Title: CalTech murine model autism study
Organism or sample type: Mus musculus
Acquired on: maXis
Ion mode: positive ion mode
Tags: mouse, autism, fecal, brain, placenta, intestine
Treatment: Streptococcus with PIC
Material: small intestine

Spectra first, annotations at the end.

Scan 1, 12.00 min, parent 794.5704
strong (>30%): 653.5507 [C43H73O4+ loss of C2H8NO4P] 184.0735 [C5H15NO4P+] 794.5716 [precursor] 654.5511 791.5406
medium (5-30%): 651.5349 175.1342 [C9H19O3+] 790.5471 655.5588 792.5297 117.0904 [C6H13O2+] 649.5168 [C36H74O7P+ loss of C9H7NO] 650.5206 792.5807
Scan 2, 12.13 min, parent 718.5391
strong (>30%): 184.0741 [C5H15NO4P+] 577.5198 [C37H69O4+ loss of C2H8NO4P] 264.2688 [C18H34N+] 578.5226
medium (5-30%): 718.5374 [precursor] 698.5557 699.5607 252.2667 536.5002 125.0005 [C2H6O4P+] 265.2742 518.4884 537.5071 308.2897
Scan 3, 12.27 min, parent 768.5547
strong (>30%): 627.5370 [C41H71O4+ loss of C2H8NO4P] 184.0742 [C5H15NO4P+] 768.5568 628.5367
medium (5-30%): 624.5067 765.5246 758.5696 341.3096 [C24H39N+•] 330.2802 [C22H36NO+] 766.5528 623.5007 [C34H72O7P+ loss of C9H7NO] 87.0446 [C4H7O2+] 625.5114 164.0083
Scan 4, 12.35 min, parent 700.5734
strong (>30%): 264.2692 [C18H34N+]
medium (5-30%): 682.5656 [C40H76NO7+ loss of H2O] 282.2815 520.5071 [C34H66NO2+ loss of C6H12O6] 184.0738 265.2743 683.5714 698.4573 521.5095 [C38H65+ loss of C2H13NO8] 252.2688 [C17H34N+] 283.2849
weak (<5%): 87.0422 538.5212 [C34H68NO3+ loss of C6H10O5] 253.2781
Scan 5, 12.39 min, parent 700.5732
strong (>30%): 264.2700 [C18H34N+] 682.5659 [C40H76NO7+ loss of H2O] 184.0745 520.5125 [C34H66NO2+ loss of C6H12O6] 282.2799 [C18H36NO+]
medium (5-30%): 698.4521 521.5100 [C38H65+ loss of C2H13NO8] 265.2722 683.5604 502.4940 206.1542 [C13H20NO+] 252.2748 256.2823 698.9595
Scan 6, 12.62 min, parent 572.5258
strong (>30%): 572.5263 [precursor] 554.5137 [C34H68NO4+ loss of H2O]
medium (5-30%): 282.2806 [C18H36NO+] 264.2711 555.5217 536.5022 [C34H66NO3+ loss of 2 H2O] 300.2894 [C18H38NO2+] 265.2631 283.2801
weak (<5%): 266.2475 [C17H32NO+] 272.2641 254.2863 570.5045 318.2998 [C18H40NO3+]
Scan 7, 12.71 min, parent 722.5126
strong (>30%): 184.0728 [C5H15NO4P+] 359.2574 [C23H35O3+] 722.5111 [precursor] 719.5707 364.2634
medium (5-30%): 720.5828 720.5515 581.4950 [C39H65O3+ loss of C2H8NO4P] 482.2681 [C25H41NO6P+] 185.0745 360.2611 91.0551 [C7H7+] 359.2169 186.0783
Scan 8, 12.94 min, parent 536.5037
strong (>30%): 262.2536 [C18H32N+] 518.4940 [C34H64NO2+ loss of H2O]
medium (5-30%): 263.2562 519.4994 250.2542 [C17H32N+] 280.2636 [C18H34NO+]
weak (<5%): 282.2793 [C18H36NO+] 520.4985
Scan 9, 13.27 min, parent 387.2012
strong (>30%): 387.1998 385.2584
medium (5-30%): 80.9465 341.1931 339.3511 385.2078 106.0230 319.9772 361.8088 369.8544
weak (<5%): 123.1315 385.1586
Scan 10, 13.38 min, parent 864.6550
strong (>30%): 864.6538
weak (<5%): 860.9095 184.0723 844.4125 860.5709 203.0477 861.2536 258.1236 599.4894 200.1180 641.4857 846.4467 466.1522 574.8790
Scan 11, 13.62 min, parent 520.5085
strong (>30%): 264.2690 [C18H34N+] 520.5069 [precursor]
medium (5-30%): 282.2813 265.2731 252.2661 502.4970 [C34H64NO+ loss of H2O]
Scan 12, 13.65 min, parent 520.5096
strong (>30%): 264.2688 [C18H34N+] 520.5082 [precursor]
medium (5-30%): 265.2727 282.2800 [C18H36NO+] 252.2692 [C17H34N+]
weak (<5%): 503.4983 517.3442 502.5128
Scan 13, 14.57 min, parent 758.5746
strong (>30%): 184.0746 [C5H15NO4P+]
medium (5-30%): 758.5674 [precursor] 756.4996 756.9969 185.0775
weak (<5%): 614.5602 756.5546
Scan 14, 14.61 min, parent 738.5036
strong (>30%): 738.5062 [precursor] 601.5167 [C37H70NaO4+ loss of C2H4NO4P] 184.0729 597.4897 164.0092 [C2H8NNaO4P+] 735.4750
medium (5-30%): 575.5051 602.5214 226.9528 695.4663 [C37H69NaO8P+ loss of C2H5N] 600.5004 599.5085 689.4406 736.4484

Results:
1 (794.5704): Composition C45H81NO8P+; not identified further. Likely class: Glycerophospholipids. Estimated probability 0.91.
2 (718.5391): Composition C39H77NO8P+; not identified further. Likely class: Glycerophospholipids. Estimated probability 1.00.
3 (768.5547): Composition C43H79NO8P+; not identified further. Likely class: Glycerophospholipids. Estimated probability 0.99.
4 (700.5734): Lipid: HexCer 18:1;O2/16:0 (C40H77NO8, [M+H]+).
5 (700.5732): Head-group and chain ions give hexosylceramide: HexCer 18:1;O2/16:0, C40H77NO8, [M+H]+.
6 (572.5258): Ion C34H70NO5+, likely [M+H]+ of C34H69NO5; structure open. Estimated probability 0.95.
7 (722.5126): Composition C41H73NO7P+; not identified further. Likely class: Glycerophospholipids.
8 (536.5037): Ion C34H66NO3+, likely [M+H]+ of C34H65NO3; structure open. Likely class: Sphingolipids. Estimated probability 0.98.
9 (387.2012): No annotation.
10 (864.6550): No annotation.
11 (520.5085): Composition C34H66NO2+; not identified further. Likely class: Sphingolipids.
12 (520.5096): Lipid: Cer 18:1;O2/16:0 (C34H67NO3, [M+H-H2O]+).
13 (758.5746): Level 3: PC 34:2 | C42H80NO8P | [M+H]+.
14 (738.5036): Composition C39H74NNaO8P+; not identified further. Likely class: Glycerophospholipids.
